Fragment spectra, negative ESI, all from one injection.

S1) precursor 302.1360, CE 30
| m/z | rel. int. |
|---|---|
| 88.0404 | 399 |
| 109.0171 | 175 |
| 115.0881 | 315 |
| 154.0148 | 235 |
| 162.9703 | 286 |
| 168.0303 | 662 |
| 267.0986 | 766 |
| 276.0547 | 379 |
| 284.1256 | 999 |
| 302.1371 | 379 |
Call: C12H20N3O6-; most likely C12H21N3O6 as [M-H]-. No structure assigned. Likely class: Polypeptides. Estimated probability 0.97. Observed at 1.6 min.
Ranked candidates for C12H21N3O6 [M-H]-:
- 0.18 Val-Asp-Ala, CC(NC(=O)C(CC(=O)O)NC(=O)C(N)C(C)C)C(=O)O
- 0.82 none of these
Peaks:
- 302.1371 = C12H20N3O6- precursor
- 284.1256 = C12H18N3O5- loss of H2O
- 267.0986 = C12H15N2O5- loss of H2O + NH3
- 168.0303 = C7H6NO4- loss of C5H14N2O2
- 154.0148 = C6H4NO4- loss of C6H16N2O2
- 115.0881 = C5H11N2O- loss of C7H9NO5
- 109.0171 = C5H3NO2-•
- 88.0404 = C3H6NO2-

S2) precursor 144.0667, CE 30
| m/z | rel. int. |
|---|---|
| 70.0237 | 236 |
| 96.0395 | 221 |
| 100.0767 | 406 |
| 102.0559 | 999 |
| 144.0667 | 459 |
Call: Composition C6H10NO3-; not identified further. Likely class: Carboxylic acids and derivatives. Possibly formed in the source. Estimated probability 1.00. Observed at 1.6 min.
Peaks:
- 144.0667 = C6H10NO3- precursor
- 102.0559 = C4H8NO2- loss of C2H2O
- 100.0767 = C5H10NO- loss of CO2

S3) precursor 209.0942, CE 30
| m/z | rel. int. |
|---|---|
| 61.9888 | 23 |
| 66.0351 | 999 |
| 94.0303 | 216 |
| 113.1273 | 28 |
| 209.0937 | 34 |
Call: C10H13N2O3-; most likely C10H14N2O3 as [M-H]-. No structure assigned. Likely class: Carboxylic acids and derivatives. Estimated probability 0.97. Observed at 3.2 min.
Ranked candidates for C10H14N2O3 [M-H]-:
- 0.28 3-methyl-2-(1H-pyrrole-2-carbonylamino)butanoic acid, CC(C)C(NC(=O)c1ccc[nH]1)C(=O)O
- 0.05 1-(6-hydroxy-3-pyridyl)-4-(methylamino)butan-1-one, CNCCCC(=O)c1ccc(O)nc1O
- 0.03 CC(C)C(N)C(=O)n1cccc1C(=O)O (in silico)
- 0.64 none of these
Peaks:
- 209.0937 = C10H13N2O3- precursor
- 94.0303 = C5H4NO- loss of C5H9NO2
- 66.0351 = C4H4N- loss of C6H9NO3

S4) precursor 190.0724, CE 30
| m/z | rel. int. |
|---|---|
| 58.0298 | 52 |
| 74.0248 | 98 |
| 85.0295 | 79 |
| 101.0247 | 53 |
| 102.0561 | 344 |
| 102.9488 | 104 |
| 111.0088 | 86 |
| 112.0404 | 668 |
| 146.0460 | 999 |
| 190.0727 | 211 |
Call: Composition C7H12NO5-; not identified further. Likely class: Carboxylic acids and derivatives. Estimated probability 1.00. Observed at 1.5 min.
Peaks:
- 190.0727 = C7H12NO5- precursor
- 146.0460 = C5H8NO4- loss of C2H4O
- 112.0404 = C5H6NO2- loss of C2H6O3
- 111.0088 = C5H3O3- loss of C2H9NO2
- 102.0561 = C4H8NO2- loss of C3H4O3
- 101.0247 = C4H5O3- loss of C3H7NO2
- 85.0295 = C4H5O2- loss of C3H7NO3
- 74.0248 = C2H4NO2- loss of C5H8O3
- 58.0298 = C2H4NO- loss of C5H8O4

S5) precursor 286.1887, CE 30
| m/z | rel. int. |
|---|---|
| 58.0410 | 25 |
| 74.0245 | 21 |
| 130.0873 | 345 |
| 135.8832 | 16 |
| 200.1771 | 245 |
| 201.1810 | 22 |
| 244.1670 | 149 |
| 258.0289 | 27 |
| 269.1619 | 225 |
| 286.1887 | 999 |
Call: C12H24N5O3-; most likely C12H25N5O3 as [M-H]-. No structure assigned. Likely class: Carboxylic acids and derivatives. Estimated probability 0.99. Observed at 1.6 min.
Ranked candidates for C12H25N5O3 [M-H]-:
- 0.28 Arginylleucine, CC(C)CC(NC(=O)C(N)CCCNC(=N)N)C(=O)O
- 0.14 CCC(C)C(NC(=O)C(N)CCCN=C(N)N)C(=O)O
- 0.58 none of these
Peaks:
- 286.1887 = C12H24N5O3- precursor
- 269.1619 = C12H21N4O3- loss of NH3
- 244.1670 = C11H22N3O3- loss of CH2N2
- 200.1771 = C10H22N3O- loss of C2H2N2O2
- 130.0873 = C6H12NO2- loss of C6H12N4O
- 74.0245 = C2H4NO2-

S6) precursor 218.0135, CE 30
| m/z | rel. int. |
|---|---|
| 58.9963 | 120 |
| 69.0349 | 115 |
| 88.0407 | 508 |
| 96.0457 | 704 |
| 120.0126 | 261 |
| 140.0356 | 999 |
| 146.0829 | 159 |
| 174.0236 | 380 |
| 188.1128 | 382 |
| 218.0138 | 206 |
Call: C7H8NO5S-; most likely C7H9NO5S as [M-H]-. No structure assigned. Likely class: Carboxylic acids and derivatives. Estimated probability 0.99. Observed at 2.7 min.
Peaks:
- 218.0138 = C7H8NO5S- precursor
- 174.0236 = C6H8NO3S- loss of CO2
- 140.0356 = C6H6NO3- loss of CH2O2S
- 120.0126 = C3H6NO2S- loss of C4H2O3
- 96.0457 = C5H6NO- loss of C2H2O4S
- 88.0407 = C3H6NO2- loss of C4H2O3S
- 69.0349 = C4H5O- loss of C3H3NO4S
- 58.9963 = C2H3S- loss of C5H5NO5

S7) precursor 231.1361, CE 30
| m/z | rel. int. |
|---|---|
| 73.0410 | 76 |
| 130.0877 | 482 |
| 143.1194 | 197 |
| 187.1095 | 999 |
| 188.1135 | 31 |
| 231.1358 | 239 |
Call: C10H19N2O4-; most likely C10H20N2O4 as [M-H]-. No structure assigned. Likely class: Carboxylic acids and derivatives. Estimated probability 1.00. Observed at 3.6 min.
Ranked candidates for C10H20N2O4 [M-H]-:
- 0.30 Threonylleucine, CC(C)CC(NC(=O)C(N)C(C)O)C(=O)O
- 0.20 Thr-Ile, CCC(C)C(NC(=O)C(N)C(C)O)C(=O)O
- 0.50 none of these
Peaks:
- 231.1358 = C10H19N2O4- precursor
- 187.1095 = C8H15N2O3- loss of C2H4O
- 143.1194 = C7H15N2O- loss of C3H4O3
- 130.0877 = C6H12NO2- loss of C4H7NO2
- 73.0410 = C2H5N2O- loss of C8H14O3

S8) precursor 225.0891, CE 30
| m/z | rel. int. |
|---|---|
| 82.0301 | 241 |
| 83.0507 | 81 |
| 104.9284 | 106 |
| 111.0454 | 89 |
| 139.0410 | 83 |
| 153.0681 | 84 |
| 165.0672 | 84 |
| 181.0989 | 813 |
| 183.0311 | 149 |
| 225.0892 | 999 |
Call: Composition C10H13N2O4-; not identified further. Likely class: Carboxylic acids and derivatives. Estimated probability 1.00. Observed at 3.2 min.
Peaks:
- 225.0892 = C10H13N2O4- precursor
- 181.0989 = C9H13N2O2- loss of CO2
- 165.0672 = C8H9N2O2- loss of C2H4O2
- 139.0410 = C7H7O3- loss of C3H6N2O
- 111.0454 = C6H7O2- loss of C4H6N2O2
- 83.0507 = C5H7O- loss of C5H6N2O3
- 82.0301 = C4H4NO- loss of C6H9NO3

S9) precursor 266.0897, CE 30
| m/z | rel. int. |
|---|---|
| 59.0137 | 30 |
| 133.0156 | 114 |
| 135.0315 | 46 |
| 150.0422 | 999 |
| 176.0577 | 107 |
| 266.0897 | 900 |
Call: Putatively 2'-Deoxyguanosine (C10H13N5O4, [M-H]-): N=c1nc(O)c2ncn(C3CC(O)C(CO)O3)c2[nH]1. Compound class: Purine nucleosides. Observed at 1.6 min.
Peaks:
- 266.0897 = C10H12N5O4- precursor
- 176.0577 = C7H6N5O- loss of C3H6O3
- 150.0422 = C5H4N5O- (piece *n1cnc2c(O)nc(=N)[nH]c21)
- 59.0137 = C2H3O2-

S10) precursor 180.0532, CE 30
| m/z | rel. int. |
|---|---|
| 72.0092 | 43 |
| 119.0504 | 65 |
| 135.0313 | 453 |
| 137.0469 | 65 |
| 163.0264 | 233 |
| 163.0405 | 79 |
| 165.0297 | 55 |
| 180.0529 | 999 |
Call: C6H6N5O2-; most likely C6H7N5O2 as [M-H]-. No structure assigned. Likely class: Imidazopyrimidines. Estimated probability 1.00. Observed at 1.7 min.
Ranked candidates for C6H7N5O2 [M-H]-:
- 0.22 2-imino-7-methyl-3H-purine-6,8-diol, Cn1c(=O)[nH]c2[nH]c(N)nc(=O)c21
- 0.19 2-amino-9-methyl-1,7-dihydropurine-6,8-dione, Cn1c(=O)[nH]c2c(=O)[nH]c(N)nc21
- 0.08 2-amino-3-methyl-7,9-dihydropurine-6,8-dione, Cn1c(N)nc(=O)c2[nH]c(=O)[nH]c21
- 0.08 Cn1c(=O)[nH]c2c(N)[nH]c(=O)nc21
- 0.04 2-amino-4a,5,7,8-tetrahydropteridine-4,6-dione, NC1=NC(=O)C2NC(=O)CNC2=N1
- 0.39 none of these
Peaks:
- 180.0529 = C6H6N5O2- precursor
- 137.0469 = C5H5N4O- loss of HNCO
- 135.0313 = C5H3N4O- loss of CH3NO
- 72.0092 = C2H2NO2- loss of C4H4N4

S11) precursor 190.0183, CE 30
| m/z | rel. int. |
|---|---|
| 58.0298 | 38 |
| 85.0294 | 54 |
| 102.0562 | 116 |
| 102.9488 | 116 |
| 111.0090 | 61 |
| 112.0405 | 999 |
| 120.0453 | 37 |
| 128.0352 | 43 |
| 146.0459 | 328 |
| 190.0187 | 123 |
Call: C6H8NO4S-; most likely C6H9NO4S as [M-H]-. No structure assigned. Estimated probability 0.97. Observed at 1.6 min.
Ranked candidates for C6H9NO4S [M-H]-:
- 0.14 2-methyl-1,3-thiazolidine-2,4-dicarboxylic acid, CC1(C(=O)O)NC(C(=O)O)CS1
- 0.11 2-(2-oxopropanoylamino)-3-sulfanylpropanoic acid, CC(=O)C(=O)NC(CS)C(=O)O (in silico)
- 0.75 none of these
Peaks:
- 190.0187 = C6H8NO4S- precursor
- 146.0459 = C5H8NO4- loss of CS
- 128.0352 = C5H6NO3- loss of CH2OS
- 112.0405 = C5H6NO2- loss of CH2O2S
- 111.0090 = C5H3O3- loss of CH5NOS
- 102.0562 = C4H8NO2- loss of C2O2S
- 85.0294 = C4H5O2- loss of C2H3NO2S

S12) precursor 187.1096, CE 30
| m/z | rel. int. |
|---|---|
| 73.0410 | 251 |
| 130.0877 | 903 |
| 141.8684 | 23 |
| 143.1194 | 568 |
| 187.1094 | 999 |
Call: C8H16N2O3, seen as [M-H]-. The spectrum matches Gly-Leu, CC(C)CC(N=C(O)CN)C(=O)O (MSI level 2). The isomer Gly-Ile (CCC(C)C(NC(=O)CN)C(=O)O) fits about as well. Compound class: Organic acids and derivatives / Carboxylic acids and derivatives. Possibly an in-source product of S7. Observed at 3.6 min.
Peaks:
- 187.1094 = C8H15N2O3- precursor
- 143.1194 = C7H15N2O- loss of CO2
- 130.0877 = C6H12NO2- loss of C2H3NO
- 73.0410 = C2H5N2O- loss of C6H10O2

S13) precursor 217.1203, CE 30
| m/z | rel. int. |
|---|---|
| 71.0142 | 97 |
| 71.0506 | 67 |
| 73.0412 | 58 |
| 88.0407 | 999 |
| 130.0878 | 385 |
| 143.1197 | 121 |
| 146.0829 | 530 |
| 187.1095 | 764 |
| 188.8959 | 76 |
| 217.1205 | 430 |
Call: C9H17N2O4-; most likely C9H18N2O4 as [M-H]-. No structure assigned. Estimated probability 0.99. Observed at 3.3 min.
Ranked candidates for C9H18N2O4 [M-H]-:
- 0.19 Serylleucine, CC(C)CC(NC(=O)C(N)CO)C(=O)O
- 0.11 Ser-Ile, CCC(C)C(NC(=O)C(N)CO)C(=O)O
- 0.04 CCC(C)C(N)C(=O)OC(=O)C(N)CO
- 0.66 none of these
Peaks:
- 217.1205 = C9H17N2O4- precursor
- 187.1095 = C8H15N2O3- loss of CH2O
- 146.0829 = C6H12NO3- loss of C3H5NO
- 143.1197 = C7H15N2O- loss of C2H2O3
- 130.0878 = C6H12NO2- loss of C3H5NO2
- 88.0407 = C3H6NO2- loss of C6H11NO2
- 73.0412 = C2H5N2O- loss of C7H12O3
- 71.0506 = C4H7O- loss of C5H10N2O3
- 71.0142 = C3H3O2- loss of C6H14N2O2

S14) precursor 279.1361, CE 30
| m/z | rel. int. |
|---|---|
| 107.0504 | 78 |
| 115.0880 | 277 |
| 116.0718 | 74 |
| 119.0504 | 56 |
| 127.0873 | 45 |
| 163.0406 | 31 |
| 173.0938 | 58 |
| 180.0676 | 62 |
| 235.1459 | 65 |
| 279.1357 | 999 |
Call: [M-H]- of C14H20N2O4. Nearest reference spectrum Val-Tyr, CC(C)C(N)C(=O)NC(Cc1ccc(O)cc1)C(=O)O; the fit is partial, so an isomer is as likely. Class: Organic acids and derivatives / Carboxylic acids and derivatives. Observed at 3.6 min.
Peaks:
- 279.1357 = C14H19N2O4- precursor
- 235.1459 = C13H19N2O2- loss of CO2
- 180.0676 = C9H10NO3- loss of C5H9NO
- 173.0938 = C7H13N2O3- loss of C7H6O
- 163.0406 = C9H7O3- loss of C5H12N2O
- 119.0504 = C8H7O- loss of C6H12N2O3
- 115.0880 = C5H11N2O- loss of C9H8O3
- 107.0504 = C7H7O- loss of C7H12N2O3

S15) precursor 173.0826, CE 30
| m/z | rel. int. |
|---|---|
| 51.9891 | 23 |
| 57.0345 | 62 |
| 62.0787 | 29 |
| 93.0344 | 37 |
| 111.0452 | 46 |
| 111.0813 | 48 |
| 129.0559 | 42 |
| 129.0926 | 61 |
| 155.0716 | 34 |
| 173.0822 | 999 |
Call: C8H13O4-; most likely C8H14O4 as [M-H]-. No structure assigned. Estimated probability 0.92. Observed at 2.6 min.
Peaks:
- 173.0822 = C8H13O4- precursor
- 155.0716 = C8H11O3- loss of H2O
- 129.0926 = C7H13O2- loss of CO2
- 129.0559 = C6H9O3- loss of C2H4O
- 111.0813 = C7H11O- loss of CH2O3
- 111.0452 = C6H7O2- loss of C2H6O2
- 93.0344 = C6H5O- loss of C2H8O3
- 57.0345 = C3H5O- loss of C5H8O3

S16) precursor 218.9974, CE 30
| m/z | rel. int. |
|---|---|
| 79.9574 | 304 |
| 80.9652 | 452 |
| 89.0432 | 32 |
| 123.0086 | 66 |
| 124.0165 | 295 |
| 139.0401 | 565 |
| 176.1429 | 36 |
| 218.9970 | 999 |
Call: C7H7O6S-; most likely C7H8O6S as [M-H]-. No structure assigned. Likely class: Organic sulfuric acids and derivatives. Estimated probability 0.92. Observed at 2.0 min.
Ranked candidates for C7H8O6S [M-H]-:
- 0.14 (4-hydroxy-2-methoxyphenyl) hydrogen sulfate, COc1cc(O)ccc1OS(=O)(=O)O
- 0.09 COc1cc(OS(=O)(=O)O)ccc1O (in silico)
- 0.77 none of these
Peaks:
- 218.9970 = C7H7O6S- precursor
- 139.0401 = C7H7O3- loss of SO3
- 124.0165 = C6H4O3-•
- 80.9652 = HO3S- loss of C7H6O3

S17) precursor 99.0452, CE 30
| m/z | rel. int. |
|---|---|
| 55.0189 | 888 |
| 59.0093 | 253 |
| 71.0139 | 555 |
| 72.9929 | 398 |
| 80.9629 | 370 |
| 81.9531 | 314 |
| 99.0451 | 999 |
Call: C5H7O2-; most likely C5H8O2 as [M-H]-. No structure assigned. Estimated probability 0.91. Observed at 1.6 min.
Ranked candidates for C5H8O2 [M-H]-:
- 0.37 3,3-Dimethylacrylic acid, CC(C)=CC(=O)O
- 0.07 pent-2-enoic acid, CCC=CC(=O)O
- 0.05 2-hydroxy-3-methylbut-1-en-1-one, CC(C)C(O)=C=O
- 0.51 none of these
Peaks:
- 99.0451 = C5H7O2- precursor
- 71.0139 = C3H3O2- loss of C2H4
- 55.0189 = C3H3O- loss of C2H4O

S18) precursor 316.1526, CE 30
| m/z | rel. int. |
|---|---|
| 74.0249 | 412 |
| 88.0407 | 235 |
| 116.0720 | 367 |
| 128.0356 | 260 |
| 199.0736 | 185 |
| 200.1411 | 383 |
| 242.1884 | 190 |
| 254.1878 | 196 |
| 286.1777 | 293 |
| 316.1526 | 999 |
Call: Composition C13H22N3O6-; not identified further. Estimated probability 0.97. Observed at 2.6 min.
Peaks:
- 316.1526 = C13H22N3O6- precursor
- 200.1411 = C9H18N3O2- loss of C4H4O4
- 128.0356 = C5H6NO3- loss of C8H16N2O3
- 116.0720 = C5H10NO2-
- 88.0407 = C3H6NO2-
- 74.0249 = C2H4NO2-

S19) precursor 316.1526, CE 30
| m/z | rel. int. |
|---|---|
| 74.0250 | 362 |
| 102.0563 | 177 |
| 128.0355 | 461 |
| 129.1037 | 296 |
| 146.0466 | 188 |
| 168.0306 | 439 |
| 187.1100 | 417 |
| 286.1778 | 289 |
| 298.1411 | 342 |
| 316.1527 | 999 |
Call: C13H22N3O6-; most likely C13H23N3O6 as [M-H]-. No structure assigned. Estimated probability 0.93. Observed at 3.3 min.
Peaks:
- 316.1527 = C13H22N3O6- precursor
- 298.1411 = C13H20N3O5- loss of H2O
- 168.0306 = C7H6NO4- loss of C6H16N2O2
- 146.0466 = C5H8NO4- loss of C8H14N2O2
- 129.1037 = C6H13N2O- loss of C7H9NO5
- 128.0355 = C5H6NO3- loss of C8H16N2O3
- 102.0563 = C4H8NO2-
- 74.0250 = C2H4NO2-

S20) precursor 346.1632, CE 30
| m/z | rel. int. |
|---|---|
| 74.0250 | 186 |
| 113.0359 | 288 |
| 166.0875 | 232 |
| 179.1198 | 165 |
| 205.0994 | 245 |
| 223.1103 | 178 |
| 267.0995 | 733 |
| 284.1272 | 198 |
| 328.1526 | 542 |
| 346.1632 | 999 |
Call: C14H24N3O7-; most likely C14H25N3O7 as [M-H]-. No structure assigned. Likely class: Polypeptides. Estimated probability 0.98. Observed at 3.7 min.
Ranked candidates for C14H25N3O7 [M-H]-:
- 0.16 Asp-Ile-Thr, CCC(C)C(NC(=O)C(N)CC(=O)O)C(=O)NC(C(=O)O)C(C)O
- 0.16 Asp-Leu-Thr, CC(C)CC(NC(=O)C(N)CC(=O)O)C(=O)NC(C(=O)O)C(C)O
- 0.68 none of these
Peaks:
- 346.1632 = C14H24N3O7- precursor
- 328.1526 = C14H22N3O6- loss of H2O
- 267.0995 = C12H15N2O5- loss of C2H9NO2
- 205.0994 = C11H13N2O2- loss of C3H11NO5
- 179.1198 = C10H15N2O- loss of C4H9NO6
- 166.0875 = C9H12NO2- loss of C5H12N2O5
- 113.0359 = C4H5N2O2-
- 74.0250 = C2H4NO2-

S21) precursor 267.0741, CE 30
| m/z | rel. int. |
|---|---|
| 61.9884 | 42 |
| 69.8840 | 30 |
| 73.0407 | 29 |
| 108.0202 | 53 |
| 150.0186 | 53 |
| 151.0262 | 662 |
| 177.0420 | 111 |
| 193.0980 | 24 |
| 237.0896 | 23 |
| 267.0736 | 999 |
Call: C10H11N4O5-; most likely C10H12N4O5 as [M-H]-. No structure assigned. Estimated probability 0.98. Observed at 1.9 min.
Ranked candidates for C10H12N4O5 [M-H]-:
- 0.14 O=c1[nH]c(=O)c2ncn(C3CC(O)C(CO)O3)c2[nH]1
- 0.11 xanthosine, O=c1nc(O)c2c(ncn2C2CC(O)C(CO)O2)[nH]1
- 0.04 O=c1[nH]c2ncn(C3CC(O)C(CO)O3)c(=O)c2[nH]1
- 0.71 none of these
Peaks:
- 267.0736 = C10H11N4O5- precursor
- 177.0420 = C7H5N4O2- loss of C3H6O3
- 151.0262 = C5H3N4O2- loss of C5H8O3
- 108.0202 = C4H2N3O- loss of C6H9NO4
- 73.0407 = C2H5N2O- loss of C8H6N2O4

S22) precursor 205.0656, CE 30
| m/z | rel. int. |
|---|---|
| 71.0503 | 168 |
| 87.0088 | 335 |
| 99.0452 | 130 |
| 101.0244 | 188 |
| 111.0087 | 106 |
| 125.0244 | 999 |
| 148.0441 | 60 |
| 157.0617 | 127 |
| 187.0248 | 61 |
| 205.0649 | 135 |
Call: Composition C7H13N2O3S-; not identified further. Estimated probability 0.99. Observed at 1.6 min.
Peaks:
- 205.0649 = C7H13N2O3S- precursor
- 157.0617 = C6H9N2O3- loss of CH4S
- 148.0441 = C5H10NO2S- loss of C2H3NO
- 125.0244 = C6H5O3- loss of CH8N2S
- 111.0087 = C5H3O3- loss of C2H10N2S
- 101.0244 = C4H5O3- loss of C3H8N2S
- 99.0452 = C5H7O2- loss of C2H6N2OS
- 87.0088 = C3H3O3- loss of C4H10N2S
- 71.0503 = C4H7O- loss of C3H6N2O2S

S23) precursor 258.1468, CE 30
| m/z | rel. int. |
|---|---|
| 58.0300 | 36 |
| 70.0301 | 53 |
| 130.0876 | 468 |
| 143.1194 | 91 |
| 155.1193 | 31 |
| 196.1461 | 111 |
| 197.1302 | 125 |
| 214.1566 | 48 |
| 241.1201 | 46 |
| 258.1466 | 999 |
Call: C11H20N3O4-; most likely C11H21N3O4 as [M-H]-. No structure assigned. Likely class: Carboxylic acids and derivatives. Estimated probability 0.99. Observed at 3.0 min.
Peaks:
- 258.1466 = C11H20N3O4- precursor
- 241.1201 = C11H17N2O4- loss of NH3
- 214.1566 = C10H20N3O2- loss of CO2
- 197.1302 = C10H17N2O2- loss of CH3NO2
- 196.1461 = C10H18N3O- loss of CH2O3
- 155.1193 = C8H15N2O- loss of C3H5NO3
- 143.1194 = C7H15N2O- loss of C4H5NO3
- 130.0876 = C6H12NO2- loss of C5H8N2O2
- 70.0301 = C3H4NO- loss of C8H16N2O3
- 58.0300 = C2H4NO-

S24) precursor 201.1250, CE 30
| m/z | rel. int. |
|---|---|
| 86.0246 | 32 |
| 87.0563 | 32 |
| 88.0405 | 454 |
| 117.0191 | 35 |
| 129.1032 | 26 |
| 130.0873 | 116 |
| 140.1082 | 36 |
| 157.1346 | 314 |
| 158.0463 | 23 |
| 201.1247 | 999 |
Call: C9H17N2O3-; most likely C9H18N2O3 as [M-H]-. No structure assigned. Likely class: Carboxylic acids and derivatives. Estimated probability 0.85. Observed at 1.8 min.
Peaks:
- 201.1247 = C9H17N2O3- precursor
- 157.1346 = C8H17N2O- loss of CO2
- 140.1082 = C8H14NO- loss of CH3NO2
- 130.0873 = C6H12NO2- loss of C3H5NO
- 129.1032 = C6H13N2O- loss of C3H4O2
- 88.0405 = C3H6NO2- loss of C6H11NO
- 87.0563 = C3H7N2O- loss of C6H10O2
- 86.0246 = C3H4NO2- loss of C6H13NO

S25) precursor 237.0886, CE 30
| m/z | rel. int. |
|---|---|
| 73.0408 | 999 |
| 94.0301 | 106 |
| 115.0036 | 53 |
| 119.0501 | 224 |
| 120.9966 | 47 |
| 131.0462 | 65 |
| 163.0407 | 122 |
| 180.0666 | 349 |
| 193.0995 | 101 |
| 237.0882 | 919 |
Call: [M-H]-, C11H14N2O4, NCC(=O)NC(Cc1ccc(O)cc1)C(=O)O, Gly-Tyr [level 2]. Observed at 2.0 min.
Peaks:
- 237.0882 = C11H13N2O4- precursor
- 180.0666 = C9H10NO3- (piece *NC(Cc1ccc(O)cc1)C(=O)O)
- 163.0407 = C9H7O3- (piece *C(Cc1ccc(O)cc1)C(=O)O)
- 131.0462 = C4H7N2O3- (piece *C(NC(=O)CN)C(=O)O)
- 119.0501 = C8H7O- loss of C3H6N2O3
- 73.0408 = C2H5N2O- loss of C9H8O3

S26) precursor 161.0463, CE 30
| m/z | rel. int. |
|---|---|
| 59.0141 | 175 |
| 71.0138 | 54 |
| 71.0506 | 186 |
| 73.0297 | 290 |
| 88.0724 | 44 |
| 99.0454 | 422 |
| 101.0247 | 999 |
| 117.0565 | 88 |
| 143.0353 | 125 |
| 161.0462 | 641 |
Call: Composition C6H9O5-; not identified further. Estimated probability 1.00. Observed at 2.8 min.
Peaks:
- 161.0462 = C6H9O5- precursor
- 143.0353 = C6H7O4- loss of H2O
- 117.0565 = C5H9O3- loss of CO2
- 101.0247 = C4H5O3- loss of C2H4O2
- 99.0454 = C5H7O2- loss of CH2O3
- 73.0297 = C3H5O2- loss of C3H4O3
- 71.0506 = C4H7O- loss of C2H2O4
- 71.0138 = C3H3O2- loss of C3H6O3
- 59.0141 = C2H3O2- loss of C4H6O3

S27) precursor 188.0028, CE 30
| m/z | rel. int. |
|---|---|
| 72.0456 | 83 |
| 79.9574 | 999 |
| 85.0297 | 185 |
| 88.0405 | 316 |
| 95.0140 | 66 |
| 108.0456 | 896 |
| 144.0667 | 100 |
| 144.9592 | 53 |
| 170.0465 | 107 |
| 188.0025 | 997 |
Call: C6H6NO4S-; most likely C6H7NO4S as [M-H]-. No structure assigned. Estimated probability 0.92. Observed at 1.7 min.
Ranked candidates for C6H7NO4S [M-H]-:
- 0.12 2-aminophenol-4-sulfonic acid, Nc1cc(S(=O)(=O)O)ccc1O
- 0.05 3-hydroxy-4-iminocyclohexa-1,5-diene-1-sulfonic acid, N=C1C=CC(S(=O)(=O)O)=CC1O
- 0.04 Cc1ccc(OS(=O)(=O)O)cn1 (in silico)
- 0.79 none of these
Peaks:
- 188.0025 = C6H6NO4S- precursor
- 144.9592 = C4HO4S- loss of C2H5N
- 108.0456 = C6H6NO- loss of SO3
- 95.0140 = C5H3O2- loss of CH3NO2S
- 88.0405 = C3H6NO2- loss of C3O2S
- 85.0297 = C4H5O2- loss of C2HNO2S
- 72.0456 = C3H6NO- loss of C3O3S

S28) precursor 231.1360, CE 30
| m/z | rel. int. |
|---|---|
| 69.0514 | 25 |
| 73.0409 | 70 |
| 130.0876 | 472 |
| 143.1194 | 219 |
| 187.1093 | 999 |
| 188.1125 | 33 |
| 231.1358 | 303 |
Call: C10H19N2O4-; most likely C10H20N2O4 as [M-H]-. No structure assigned. Likely class: Carboxylic acids and derivatives. Estimated probability 1.00. Observed at 3.1 min.
Ranked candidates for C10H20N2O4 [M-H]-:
- 0.30 Threonylleucine, CC(C)CC(NC(=O)C(N)C(C)O)C(=O)O
- 0.20 Thr-Ile, CCC(C)C(NC(=O)C(N)C(C)O)C(=O)O
- 0.50 none of these
Peaks:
- 231.1358 = C10H19N2O4- precursor
- 187.1093 = C8H15N2O3- loss of C2H4O
- 143.1194 = C7H15N2O- loss of C3H4O3
- 130.0876 = C6H12NO2- loss of C4H7NO2
- 73.0409 = C2H5N2O- loss of C8H14O3

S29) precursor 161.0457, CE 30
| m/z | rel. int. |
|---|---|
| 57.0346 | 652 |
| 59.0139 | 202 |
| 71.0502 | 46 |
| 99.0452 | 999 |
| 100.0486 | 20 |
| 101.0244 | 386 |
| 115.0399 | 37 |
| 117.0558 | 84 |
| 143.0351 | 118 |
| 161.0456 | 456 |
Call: [M-H]- of Meglutol (C6H10O5); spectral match. CC(O)(CC(=O)O)CC(=O)O. Observed at 1.5 min.
Peaks:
- 161.0456 = C6H9O5- precursor
- 117.0558 = C5H9O3- loss of CO2
- 101.0244 = C4H5O3- (piece *C(C)(O)CC(=O)O)
- 99.0452 = C5H7O2- loss of CH2O3
- 59.0139 = C2H3O2- acetate or sugar cross-ring ion
- 57.0346 = C3H5O- loss of C3H4O4

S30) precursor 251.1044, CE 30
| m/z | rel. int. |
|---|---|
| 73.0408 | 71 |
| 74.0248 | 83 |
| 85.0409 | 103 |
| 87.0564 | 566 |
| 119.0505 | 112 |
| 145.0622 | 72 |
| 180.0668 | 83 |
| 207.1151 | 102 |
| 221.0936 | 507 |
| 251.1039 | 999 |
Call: C12H15N2O4-; most likely C12H16N2O4 as [M-H]-. No structure assigned. Likely class: Carboxylic acids and derivatives. Estimated probability 0.98. Observed at 2.1 min.
Ranked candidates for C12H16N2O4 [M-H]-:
- 0.48 CC(N)C(=O)NC(Cc1ccc(O)cc1)C(=O)O
- 0.07 H-Phe-Ser-OH, NC(Cc1ccccc1)C(=O)NC(CO)C(=O)O
- 0.45 none of these
Peaks:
- 251.1039 = C12H15N2O4- precursor
- 221.0936 = C11H13N2O3- loss of CH2O
- 207.1151 = C11H15N2O2- loss of CO2
- 180.0668 = C9H10NO3- loss of C3H5NO
- 145.0622 = C5H9N2O3- loss of C7H6O
- 119.0505 = C8H7O- loss of C4H8N2O3
- 87.0564 = C3H7N2O- loss of C9H8O3
- 85.0409 = C3H5N2O- loss of C9H10O3
- 74.0248 = C2H4NO2- loss of C10H11NO2
- 73.0408 = C2H5N2O- loss of C10H10O3

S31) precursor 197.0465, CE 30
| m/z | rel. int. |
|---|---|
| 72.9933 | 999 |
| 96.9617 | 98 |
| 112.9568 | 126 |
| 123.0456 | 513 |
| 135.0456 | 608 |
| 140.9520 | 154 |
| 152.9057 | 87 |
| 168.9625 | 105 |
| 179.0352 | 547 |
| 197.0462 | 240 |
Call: Composition C9H9O5-; not identified further. Estimated probability 1.00. Observed at 3.4 min.
Peaks:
- 197.0462 = C9H9O5- precursor
- 179.0352 = C9H7O4- loss of H2O
- 135.0456 = C8H7O2- loss of CH2O3
- 123.0456 = C7H7O2- loss of C2H2O3
- 72.9933 = C2HO3- loss of C7H8O2

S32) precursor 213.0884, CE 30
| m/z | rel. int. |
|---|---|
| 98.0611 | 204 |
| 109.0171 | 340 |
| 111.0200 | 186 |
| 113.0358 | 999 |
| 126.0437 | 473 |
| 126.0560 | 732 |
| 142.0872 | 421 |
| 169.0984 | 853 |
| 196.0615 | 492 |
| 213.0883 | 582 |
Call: Composition C9H13N2O4-; not identified further. Likely class: Carboxylic acids and derivatives. Estimated probability 0.98. Observed at 1.6 min.
Peaks:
- 213.0883 = C9H13N2O4- precursor
- 196.0615 = C9H10NO4- loss of NH3
- 169.0984 = C8H13N2O2- loss of CO2
- 142.0872 = C7H12NO2- loss of C2HNO2
- 126.0560 = C6H8NO2- loss of C3H5NO2
- 126.0437 = C5H6N2O2-•
- 113.0358 = C4H5N2O2- loss of C5H8O2
- 111.0200 = C4H3N2O2- loss of C5H10O2
- 109.0171 = C5H3NO2-•
- 98.0611 = C5H8NO- loss of C4H5NO3

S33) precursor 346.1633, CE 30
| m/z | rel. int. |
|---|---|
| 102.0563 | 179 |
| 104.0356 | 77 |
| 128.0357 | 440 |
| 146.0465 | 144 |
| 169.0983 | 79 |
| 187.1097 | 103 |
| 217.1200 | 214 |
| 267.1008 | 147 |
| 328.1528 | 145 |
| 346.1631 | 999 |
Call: C14H24N3O7-; most likely C14H25N3O7 as [M-H]-. No structure assigned. Likely class: Polypeptides. Estimated probability 0.94. Observed at 3.0 min.
Peaks:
- 346.1631 = C14H24N3O7- precursor
- 328.1528 = C14H22N3O6- loss of H2O
- 217.1200 = C9H17N2O4- loss of C5H7NO3
- 187.1097 = C8H15N2O3- loss of C6H9NO4
- 169.0983 = C8H13N2O2- loss of C6H11NO5
- 146.0465 = C5H8NO4-
- 128.0357 = C5H6NO3-
- 104.0356 = C3H6NO3-
- 102.0563 = C4H8NO2-

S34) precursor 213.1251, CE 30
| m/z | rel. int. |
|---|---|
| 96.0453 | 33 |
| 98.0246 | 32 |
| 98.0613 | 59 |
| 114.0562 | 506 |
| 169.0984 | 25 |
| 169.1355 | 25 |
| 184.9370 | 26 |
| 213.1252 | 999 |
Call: C10H17N2O3-; most likely C10H18N2O3 as [M-H]-. No structure assigned. Likely class: Carboxylic acids and derivatives. Estimated probability 0.99. Observed at 2.5 min.
Ranked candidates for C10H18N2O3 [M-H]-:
- 0.26 Valylproline, CC(C)C(N)C(=O)N1CCCC1C(=O)O
- 0.74 none of these
Peaks:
- 213.1252 = C10H17N2O3- precursor
- 169.1355 = C9H17N2O- loss of CO2
- 169.0984 = C8H13N2O2- loss of C2H4O
- 114.0562 = C5H8NO2- loss of C5H9NO
- 98.0613 = C5H8NO- loss of C5H9NO2
- 98.0246 = C4H4NO2- loss of C6H13NO
- 96.0453 = C5H6NO- loss of C5H11NO2

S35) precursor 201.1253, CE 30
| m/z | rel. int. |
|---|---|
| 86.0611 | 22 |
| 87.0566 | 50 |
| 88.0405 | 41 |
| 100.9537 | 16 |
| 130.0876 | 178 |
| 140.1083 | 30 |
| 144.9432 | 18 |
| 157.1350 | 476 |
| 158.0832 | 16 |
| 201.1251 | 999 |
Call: C9H17N2O3-; most likely C9H18N2O3 as [M-H]-. No structure assigned. Likely class: Carboxylic acids and derivatives. Estimated probability 1.00. Observed at 2.9 min.
Ranked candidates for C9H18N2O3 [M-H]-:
- 0.16 Ala-Ile, CCC(C)C(NC(=O)C(C)N)C(=O)O
- 0.13 Ala-Leu, CC(C)CC(NC(=O)C(C)N)C(=O)O
- 0.71 none of these
Peaks:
- 201.1251 = C9H17N2O3- precursor
- 157.1350 = C8H17N2O- loss of CO2
- 140.1083 = C8H14NO- loss of CH3NO2
- 130.0876 = C6H12NO2- loss of C3H5NO
- 88.0405 = C3H6NO2- loss of C6H11NO
- 87.0566 = C3H7N2O- loss of C6H10O2
- 86.0611 = C4H8NO- loss of C5H9NO2

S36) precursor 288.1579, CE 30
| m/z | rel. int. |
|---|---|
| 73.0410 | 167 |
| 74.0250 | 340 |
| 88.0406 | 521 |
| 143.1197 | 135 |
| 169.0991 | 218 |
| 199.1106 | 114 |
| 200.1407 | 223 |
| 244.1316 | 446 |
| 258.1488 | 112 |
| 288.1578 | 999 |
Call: C12H22N3O5-; most likely C12H23N3O5 as [M-H]-. No structure assigned. Estimated probability 1.00. Observed at 3.4 min.
Peaks:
- 288.1578 = C12H22N3O5- precursor
- 200.1407 = C9H18N3O2- loss of C3H4O3
- 199.1106 = C12H13N3-•
- 169.0991 = C8H13N2O2- loss of C4H9NO3
- 143.1197 = C7H15N2O- loss of C5H7NO4
- 88.0406 = C3H6NO2-
- 74.0250 = C2H4NO2-
- 73.0410 = C2H5N2O-

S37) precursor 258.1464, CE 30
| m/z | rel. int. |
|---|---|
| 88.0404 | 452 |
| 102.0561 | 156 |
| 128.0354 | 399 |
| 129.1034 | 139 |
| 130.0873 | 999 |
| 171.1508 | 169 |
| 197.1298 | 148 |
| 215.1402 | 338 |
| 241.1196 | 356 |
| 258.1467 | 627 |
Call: C11H20N3O4-; most likely C11H21N3O4 as [M-H]-. No structure assigned. Likely class: Carboxylic acids and derivatives. Estimated probability 0.99. Observed at 1.6 min.
Peaks:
- 258.1467 = C11H20N3O4- precursor
- 241.1196 = C11H17N2O4- loss of NH3
- 215.1402 = C10H19N2O3- loss of HNCO
- 197.1298 = C10H17N2O2- loss of CH3NO2
- 171.1508 = C9H19N2O- loss of C2HNO3
- 130.0873 = C6H12NO2- loss of C5H8N2O2
- 129.1034 = C6H13N2O- loss of C5H7NO3
- 128.0354 = C5H6NO3- loss of C6H14N2O
- 102.0561 = C4H8NO2- loss of C7H12N2O2
- 88.0404 = C3H6NO2- loss of C8H14N2O2

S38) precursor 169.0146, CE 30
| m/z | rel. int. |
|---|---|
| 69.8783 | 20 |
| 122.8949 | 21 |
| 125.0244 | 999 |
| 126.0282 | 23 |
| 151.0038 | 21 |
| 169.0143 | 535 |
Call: C7H5O5-; most likely C7H6O5 as [M-H]-. No structure assigned. Estimated probability 0.99. Observed at 1.9 min.
Ranked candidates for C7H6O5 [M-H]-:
- 0.13 3,4-dihydroxy-5-oxocyclohexa-1,3-diene-1-carboxylic acid, O=C(O)C1=CC(O)=C(O)C(=O)C1
- 0.03 Phloroglucinol carboxylic acid, O=C(O)c1c(O)cc(O)cc1O
- 0.84 none of these
Peaks:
- 169.0143 = C7H5O5- precursor
- 125.0244 = C6H5O3- loss of CO2

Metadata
Instrument: Thermo Scientific Q Exactive Plus
Accession: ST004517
